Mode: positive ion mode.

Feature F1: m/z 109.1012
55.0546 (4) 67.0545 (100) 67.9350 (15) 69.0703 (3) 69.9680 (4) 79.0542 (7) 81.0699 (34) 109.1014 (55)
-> Ion formula C8H13+; adduct and structure open.
Assigned peaks: m/z 67.0545 C5H7+ loss of C3H6 | m/z 79.0542 C6H7+ loss of C2H6 | m/z 81.0699 C6H9+ loss of C2H4 | m/z 109.1014 C8H13+ (precursor)

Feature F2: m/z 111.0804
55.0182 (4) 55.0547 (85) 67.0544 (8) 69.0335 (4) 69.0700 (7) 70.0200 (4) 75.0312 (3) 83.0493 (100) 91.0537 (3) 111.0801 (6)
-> Ion formula C7H11O+; adduct and structure open.
Assigned peaks: m/z 55.0182 C3H3O+ loss of C4H8 | m/z 55.0547 C4H7+ loss of C3H4O | m/z 67.0544 C5H7+ loss of C2H4O | m/z 69.0335 C4H5O+ loss of C3H6 | m/z 69.0700 C5H9+ loss of C2H2O | m/z 83.0493 C5H7O+ loss of C2H4 | m/z 111.0801 C7H11O+ (precursor)

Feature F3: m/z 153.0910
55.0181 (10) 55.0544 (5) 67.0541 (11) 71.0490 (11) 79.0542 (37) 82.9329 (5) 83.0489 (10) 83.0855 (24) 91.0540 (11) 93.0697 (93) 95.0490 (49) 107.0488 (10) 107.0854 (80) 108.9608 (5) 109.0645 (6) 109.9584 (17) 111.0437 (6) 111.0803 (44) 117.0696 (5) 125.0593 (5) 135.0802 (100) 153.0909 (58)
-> Ion formula C9H13O2+; adduct and structure open.
Assigned peaks: m/z 55.0181 C3H3O+ loss of C6H10O | m/z 55.0544 C4H7+ loss of C5H6O2 | m/z 67.0541 C5H7+ loss of C4H6O2 | m/z 71.0490 C4H7O+ loss of C5H6O | m/z 79.0542 C6H7+ loss of C3H6O2 | m/z 83.0489 C5H7O+ loss of C4H6O | m/z 83.0855 C6H11+ loss of C3H2O2 | m/z 91.0540 C7H7+ loss of C2H6O2 | m/z 93.0697 C7H9+ loss of C2H4O2 | m/z 95.0490 C6H7O+ loss of C3H6O | m/z 107.0488 C7H7O+ loss of C2H6O | m/z 107.0854 C8H11+ loss of CH2O2 | m/z 109.0645 C7H9O+ loss of C2H4O | m/z 111.0437 C6H7O2+ loss of C3H6 | m/z 111.0803 C7H11O+ loss of C2H2O | m/z 117.0696 C9H9+ loss of 2 H2O | m/z 125.0593 C7H9O2+ loss of C2H4 | m/z 135.0802 C9H11O+ loss of H2O | m/z 153.0909 C9H13O2+ (precursor)

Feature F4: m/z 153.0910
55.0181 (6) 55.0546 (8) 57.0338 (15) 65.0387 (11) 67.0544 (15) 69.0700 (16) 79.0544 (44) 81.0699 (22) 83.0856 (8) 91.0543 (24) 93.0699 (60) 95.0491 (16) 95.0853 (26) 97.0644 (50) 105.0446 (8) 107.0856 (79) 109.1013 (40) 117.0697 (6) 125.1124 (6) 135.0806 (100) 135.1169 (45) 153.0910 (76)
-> Likely formula C9H12O2 ([M+H]+, ion C9H13O2+).
Assigned peaks: m/z 55.0181 C3H3O+ loss of C6H10O | m/z 55.0546 C4H7+ loss of C5H6O2 | m/z 57.0338 C3H5O+ loss of C6H8O | m/z 65.0387 C5H5+ loss of C4H8O2 | m/z 67.0544 C5H7+ loss of C4H6O2 | m/z 69.0700 C5H9+ loss of C4H4O2 | m/z 79.0544 C6H7+ loss of C3H6O2 | m/z 81.0699 C6H9+ loss of C3H4O2 | m/z 83.0856 C6H11+ loss of C3H2O2 | m/z 91.0543 C7H7+ loss of C2H6O2 | m/z 93.0699 C7H9+ loss of C2H4O2 | m/z 95.0491 C6H7O+ loss of C3H6O | m/z 95.0853 C7H11+ loss of C2H2O2 | m/z 97.0644 C6H9O+ loss of C3H4O | m/z 107.0856 C8H11+ loss of CH2O2 | m/z 109.1013 C8H13+ loss of CO2 | m/z 117.0697 C9H9+ loss of 2 H2O | m/z 135.0806 C9H11O+ loss of H2O | m/z 153.0910 C9H13O2+ (precursor)
Structure candidates for C9H12O2 [M+H]+, most likely first: 2-Propenyl 2,4-hexadienoate, C=CCOC(=O)C=CC=CC: 7% | [(2Z,4Z)-hepta-2,4,6-trienyl] acetate, C=CC=CC=CCOC(C)=O: 4% | other: 89%

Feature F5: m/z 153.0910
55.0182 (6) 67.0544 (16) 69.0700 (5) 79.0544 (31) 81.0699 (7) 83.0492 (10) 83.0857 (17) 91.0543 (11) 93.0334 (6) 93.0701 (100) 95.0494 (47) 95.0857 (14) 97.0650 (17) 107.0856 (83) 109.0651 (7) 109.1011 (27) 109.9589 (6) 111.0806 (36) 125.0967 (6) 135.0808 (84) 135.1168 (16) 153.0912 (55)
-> Ion formula C9H13O2+; adduct and structure open.
Assigned peaks: m/z 55.0182 C3H3O+ loss of C6H10O | m/z 67.0544 C5H7+ loss of C4H6O2 | m/z 69.0700 C5H9+ loss of C4H4O2 | m/z 79.0544 C6H7+ loss of C3H6O2 | m/z 81.0699 C6H9+ loss of C3H4O2 | m/z 83.0492 C5H7O+ loss of C4H6O | m/z 83.0857 C6H11+ loss of C3H2O2 | m/z 91.0543 C7H7+ loss of C2H6O2 | m/z 93.0334 C6H5O+ loss of C3H8O | m/z 93.0701 C7H9+ loss of C2H4O2 | m/z 95.0494 C6H7O+ loss of C3H6O | m/z 95.0857 C7H11+ loss of C2H2O2 | m/z 97.0650 C6H9O+ loss of C3H4O | m/z 107.0856 C8H11+ loss of CH2O2 | m/z 109.0651 C7H9O+ loss of C2H4O | m/z 109.1011 C8H13+ loss of CO2 | m/z 111.0806 C7H11O+ loss of C2H2O | m/z 125.0967 C8H13O+ loss of CO | m/z 135.0808 C9H11O+ loss of H2O | m/z 153.0912 C9H13O2+ (precursor)

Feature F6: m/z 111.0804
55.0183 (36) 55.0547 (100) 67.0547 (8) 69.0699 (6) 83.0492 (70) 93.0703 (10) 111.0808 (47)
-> Ion formula C7H11O+; adduct and structure open.
Assigned peaks: m/z 55.0183 C3H3O+ loss of C4H8 | m/z 55.0547 C4H7+ loss of C3H4O | m/z 67.0547 C5H7+ loss of C2H4O | m/z 69.0699 C5H9+ loss of C2H2O | m/z 83.0492 C5H7O+ loss of C2H4 | m/z 93.0703 C7H9+ loss of H2O | m/z 111.0808 C7H11O+ (precursor)

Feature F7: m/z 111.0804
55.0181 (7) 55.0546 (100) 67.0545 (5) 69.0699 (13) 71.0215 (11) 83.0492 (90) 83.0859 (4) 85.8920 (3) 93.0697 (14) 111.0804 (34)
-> Ion formula C7H11O+; adduct and structure open.
Assigned peaks: m/z 55.0181 C3H3O+ loss of C4H8 | m/z 55.0546 C4H7+ loss of C3H4O | m/z 67.0545 C5H7+ loss of C2H4O | m/z 69.0699 C5H9+ loss of C2H2O | m/z 83.0492 C5H7O+ loss of C2H4 | m/z 83.0859 C6H11+ loss of CO | m/z 93.0697 C7H9+ loss of H2O | m/z 111.0804 C7H11O+ (precursor)

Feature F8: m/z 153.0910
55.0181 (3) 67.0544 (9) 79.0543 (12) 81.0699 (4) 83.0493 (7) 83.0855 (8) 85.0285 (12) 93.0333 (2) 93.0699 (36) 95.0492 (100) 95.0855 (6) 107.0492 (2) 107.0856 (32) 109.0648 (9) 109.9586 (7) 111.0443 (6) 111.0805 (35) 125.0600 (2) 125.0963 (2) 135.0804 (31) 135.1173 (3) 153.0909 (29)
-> Ion formula C9H13O2+; adduct and structure open.
Assigned peaks: m/z 67.0544 C5H7+ loss of C4H6O2 | m/z 79.0543 C6H7+ loss of C3H6O2 | m/z 83.0493 C5H7O+ loss of C4H6O | m/z 83.0855 C6H11+ loss of C3H2O2 | m/z 85.0285 C4H5O2+ loss of C5H8 | m/z 93.0699 C7H9+ loss of C2H4O2 | m/z 95.0492 C6H7O+ loss of C3H6O | m/z 95.0855 C7H11+ loss of C2H2O2 | m/z 107.0856 C8H11+ loss of CH2O2 | m/z 109.0648 C7H9O+ loss of C2H4O | m/z 111.0443 C6H7O2+ loss of C3H6 | m/z 111.0805 C7H11O+ loss of C2H2O | m/z 135.0804 C9H11O+ loss of H2O | m/z 153.0909 C9H13O2+ (precursor)

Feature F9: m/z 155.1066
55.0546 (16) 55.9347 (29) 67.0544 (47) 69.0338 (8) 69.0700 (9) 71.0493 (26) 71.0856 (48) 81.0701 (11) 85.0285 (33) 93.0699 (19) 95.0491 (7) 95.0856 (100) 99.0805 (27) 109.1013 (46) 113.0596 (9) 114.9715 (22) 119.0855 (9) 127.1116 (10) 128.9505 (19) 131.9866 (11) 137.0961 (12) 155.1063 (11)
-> Ion formula C9H15O2+; adduct and structure open.
Assigned peaks: m/z 55.0546 C4H7+ | m/z 67.0544 C5H7+ loss of C4H8O2 | m/z 69.0338 C4H5O+ loss of C5H10O | m/z 69.0700 C5H9+ loss of C4H6O2 | m/z 71.0493 C4H7O+ loss of C5H8O | m/z 71.0856 C5H11+ loss of C4H4O2 | m/z 81.0701 C6H9+ loss of C3H6O2 | m/z 85.0285 C4H5O2+ loss of C5H10 | m/z 93.0699 C7H9+ loss of C2H6O2 | m/z 95.0491 C6H7O+ loss of C3H8O | m/z 95.0856 C7H11+ loss of C2H4O2 | m/z 99.0805 C6H11O+ loss of C3H4O | m/z 109.1013 C8H13+ loss of CH2O2 | m/z 113.0596 C6H9O2+ loss of C3H6 | m/z 119.0855 C9H11+ loss of 2 H2O | m/z 127.1116 C8H15O+ loss of CO | m/z 137.0961 C9H13O+ loss of H2O | m/z 155.1063 C9H15O2+ (precursor)

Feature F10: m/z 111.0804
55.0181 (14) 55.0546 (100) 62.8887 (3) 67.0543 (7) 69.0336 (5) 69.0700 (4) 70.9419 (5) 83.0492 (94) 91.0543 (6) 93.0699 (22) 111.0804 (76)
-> Ion formula C7H11O+; adduct and structure open.
Assigned peaks: m/z 55.0181 C3H3O+ loss of C4H8 | m/z 55.0546 C4H7+ loss of C3H4O | m/z 67.0543 C5H7+ loss of C2H4O | m/z 69.0336 C4H5O+ loss of C3H6 | m/z 83.0492 C5H7O+ loss of C2H4 | m/z 93.0699 C7H9+ loss of H2O | m/z 111.0804 C7H11O+ (precursor)

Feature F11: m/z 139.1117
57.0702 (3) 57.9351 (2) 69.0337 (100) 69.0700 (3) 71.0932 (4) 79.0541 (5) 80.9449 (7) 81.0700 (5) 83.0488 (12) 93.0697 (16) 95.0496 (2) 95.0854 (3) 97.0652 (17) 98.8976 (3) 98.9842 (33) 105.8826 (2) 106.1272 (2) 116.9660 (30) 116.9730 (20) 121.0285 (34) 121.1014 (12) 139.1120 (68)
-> Ion formula C9H15O+; adduct and structure open.
Assigned peaks: m/z 69.0337 C4H5O+ loss of C5H10 | m/z 79.0541 C6H7+ loss of C3H8O | m/z 81.0700 C6H9+ loss of C3H6O | m/z 83.0488 C5H7O+ loss of C4H8 | m/z 93.0697 C7H9+ loss of C2H6O | m/z 97.0652 C6H9O+ loss of C3H6 | m/z 121.1014 C9H13+ loss of H2O | m/z 139.1120 C9H15O+ (precursor)
Structure candidates for C9H14O [M+H]+, most likely first: Isophorone, CC1=CC(=O)CC(C)(C)C1: 36% | 6-ethyl-3-methylcyclohex-2-en-1-one, CCC1CCC(C)=CC1=O: 11% | 5-ethyl-3-methylcyclohex-2-en-1-one, CCC1CC(=O)C=C(C)C1: 7% | other: 46%

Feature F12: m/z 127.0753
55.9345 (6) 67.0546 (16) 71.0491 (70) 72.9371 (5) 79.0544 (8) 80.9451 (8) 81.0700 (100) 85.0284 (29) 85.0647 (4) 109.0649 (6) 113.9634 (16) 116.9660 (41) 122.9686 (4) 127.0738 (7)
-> Ion formula C7H11O2+; adduct and structure open.
Assigned peaks: m/z 67.0546 C5H7+ loss of C2H4O2 | m/z 71.0491 C4H7O+ loss of C3H4O | m/z 79.0544 C6H7+ loss of CH4O2 | m/z 81.0700 C6H9+ loss of CH2O2 | m/z 85.0284 C4H5O2+ loss of C3H6 | m/z 85.0647 C5H9O+ loss of C2H2O | m/z 109.0649 C7H9O+ loss of H2O

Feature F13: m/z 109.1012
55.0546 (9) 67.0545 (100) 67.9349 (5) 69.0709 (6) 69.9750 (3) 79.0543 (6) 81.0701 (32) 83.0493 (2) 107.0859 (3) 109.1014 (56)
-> Ion formula C8H13+; adduct and structure open.
Assigned peaks: m/z 55.0546 C4H7+ loss of C4H6 | m/z 67.0545 C5H7+ loss of C3H6 | m/z 79.0543 C6H7+ loss of C2H6 | m/z 81.0701 C6H9+ loss of C2H4 | m/z 109.1014 C8H13+ (precursor)

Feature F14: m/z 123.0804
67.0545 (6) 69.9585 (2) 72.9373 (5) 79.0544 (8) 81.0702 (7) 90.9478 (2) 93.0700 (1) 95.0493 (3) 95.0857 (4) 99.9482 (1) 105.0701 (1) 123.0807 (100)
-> Ion formula C8H11O+; adduct and structure open.
Assigned peaks: m/z 67.0545 C5H7+ loss of C3H4O | m/z 79.0544 C6H7+ loss of C2H4O | m/z 81.0702 C6H9+ loss of C2H2O | m/z 93.0700 C7H9+ loss of CH2O | m/z 95.0493 C6H7O+ loss of C2H4 | m/z 95.0857 C7H11+ loss of CO | m/z 105.0701 C8H9+ loss of H2O | m/z 123.0807 C8H11O+ (precursor)

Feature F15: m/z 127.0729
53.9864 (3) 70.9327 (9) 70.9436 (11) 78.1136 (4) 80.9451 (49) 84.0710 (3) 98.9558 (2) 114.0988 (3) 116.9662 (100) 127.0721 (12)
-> No confident match or formula.

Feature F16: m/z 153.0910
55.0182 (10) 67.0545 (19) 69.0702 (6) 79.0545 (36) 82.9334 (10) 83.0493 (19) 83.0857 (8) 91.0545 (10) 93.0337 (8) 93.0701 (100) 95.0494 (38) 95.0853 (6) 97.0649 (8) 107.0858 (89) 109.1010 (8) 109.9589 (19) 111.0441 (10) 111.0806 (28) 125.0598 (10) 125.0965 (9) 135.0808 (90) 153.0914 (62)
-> Ion formula C9H13O2+; adduct and structure open.
Assigned peaks: m/z 55.0182 C3H3O+ loss of C6H10O | m/z 67.0545 C5H7+ loss of C4H6O2 | m/z 69.0702 C5H9+ loss of C4H4O2 | m/z 79.0545 C6H7+ loss of C3H6O2 | m/z 83.0493 C5H7O+ loss of C4H6O | m/z 83.0857 C6H11+ loss of C3H2O2 | m/z 91.0545 C7H7+ loss of C2H6O2 | m/z 93.0337 C6H5O+ loss of C3H8O | m/z 93.0701 C7H9+ loss of C2H4O2 | m/z 95.0494 C6H7O+ loss of C3H6O | m/z 95.0853 C7H11+ loss of C2H2O2 | m/z 97.0649 C6H9O+ loss of C3H4O | m/z 107.0858 C8H11+ loss of CH2O2 | m/z 109.1010 C8H13+ loss of CO2 | m/z 111.0441 C6H7O2+ loss of C3H6 | m/z 111.0806 C7H11O+ loss of C2H2O | m/z 125.0598 C7H9O2+ loss of C2H4 | m/z 125.0965 C8H13O+ loss of CO | m/z 135.0808 C9H11O+ loss of H2O | m/z 153.0914 C9H13O2+ (precursor)

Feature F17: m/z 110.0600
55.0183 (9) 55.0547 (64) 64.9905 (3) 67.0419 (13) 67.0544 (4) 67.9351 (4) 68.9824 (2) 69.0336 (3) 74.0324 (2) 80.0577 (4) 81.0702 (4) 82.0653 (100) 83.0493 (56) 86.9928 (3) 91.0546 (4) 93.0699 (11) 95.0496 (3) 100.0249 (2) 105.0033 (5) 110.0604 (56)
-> Ion formula C6H8NO+; adduct and structure open.
Assigned peaks: m/z 55.0183 C3H3O+ loss of C3H5N | m/z 55.0547 C4H7+ loss of C2HNO | m/z 82.0653 C5H8N+ loss of CO | m/z 83.0493 C5H7O+ loss of HCN | m/z 110.0604 C6H8NO+ (precursor)

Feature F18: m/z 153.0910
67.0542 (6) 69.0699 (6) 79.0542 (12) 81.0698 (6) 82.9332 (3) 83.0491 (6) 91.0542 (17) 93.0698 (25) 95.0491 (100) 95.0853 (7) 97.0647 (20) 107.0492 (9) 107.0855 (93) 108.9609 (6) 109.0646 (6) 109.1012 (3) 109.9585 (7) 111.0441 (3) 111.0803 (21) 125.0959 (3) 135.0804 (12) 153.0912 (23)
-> Ion formula C9H13O2+; adduct and structure open.
Assigned peaks: m/z 67.0542 C5H7+ loss of C4H6O2 | m/z 69.0699 C5H9+ loss of C4H4O2 | m/z 79.0542 C6H7+ loss of C3H6O2 | m/z 81.0698 C6H9+ loss of C3H4O2 | m/z 83.0491 C5H7O+ loss of C4H6O | m/z 91.0542 C7H7+ loss of C2H6O2 | m/z 93.0698 C7H9+ loss of C2H4O2 | m/z 95.0491 C6H7O+ loss of C3H6O | m/z 95.0853 C7H11+ loss of C2H2O2 | m/z 97.0647 C6H9O+ loss of C3H4O | m/z 107.0492 C7H7O+ loss of C2H6O | m/z 107.0855 C8H11+ loss of CH2O2 | m/z 109.0646 C7H9O+ loss of C2H4O | m/z 111.0803 C7H11O+ loss of C2H2O | m/z 135.0804 C9H11O+ loss of H2O | m/z 153.0912 C9H13O2+ (precursor)

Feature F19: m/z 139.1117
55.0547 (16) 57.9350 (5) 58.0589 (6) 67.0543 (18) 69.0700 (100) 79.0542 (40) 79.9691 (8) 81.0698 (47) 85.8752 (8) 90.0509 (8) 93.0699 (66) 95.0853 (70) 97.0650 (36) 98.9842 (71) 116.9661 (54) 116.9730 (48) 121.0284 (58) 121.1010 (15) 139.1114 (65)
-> Ion formula C9H15O+; adduct and structure open.
Assigned peaks: m/z 55.0547 C4H7+ loss of C5H8O | m/z 67.0543 C5H7+ loss of C4H8O | m/z 69.0700 C5H9+ loss of C4H6O | m/z 79.0542 C6H7+ loss of C3H8O | m/z 81.0698 C6H9+ loss of C3H6O | m/z 93.0699 C7H9+ loss of C2H6O | m/z 95.0853 C7H11+ loss of C2H4O | m/z 97.0650 C6H9O+ loss of C3H6 | m/z 121.1010 C9H13+ loss of H2O | m/z 139.1114 C9H15O+ (precursor)
Structure candidates for C9H14O [M+H]+, most likely first: Trans,cis-2,6-Nonadienal, CCC=CCCC=CC=O: 16% | other: 84%

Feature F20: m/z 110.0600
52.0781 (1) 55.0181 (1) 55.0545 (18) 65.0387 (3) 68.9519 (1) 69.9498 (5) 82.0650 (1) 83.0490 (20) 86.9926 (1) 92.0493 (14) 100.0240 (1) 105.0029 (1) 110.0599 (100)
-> Likely formula C6H7NO ([M+H]+, ion C6H8NO+).
Assigned peaks: m/z 55.0181 C3H3O+ loss of C3H5N | m/z 55.0545 C4H7+ loss of C2HNO | m/z 65.0387 C5H5+ loss of CH3NO | m/z 83.0490 C5H7O+ loss of HCN | m/z 92.0493 C6H6N+ loss of H2O | m/z 110.0599 C6H8NO+ (precursor)
Structure candidates for C6H7NO [M+H]+, most likely first: 3-oxocyclopentanecarbonitrile, N#CC1CCC(=O)C1: 24% | other: 76%
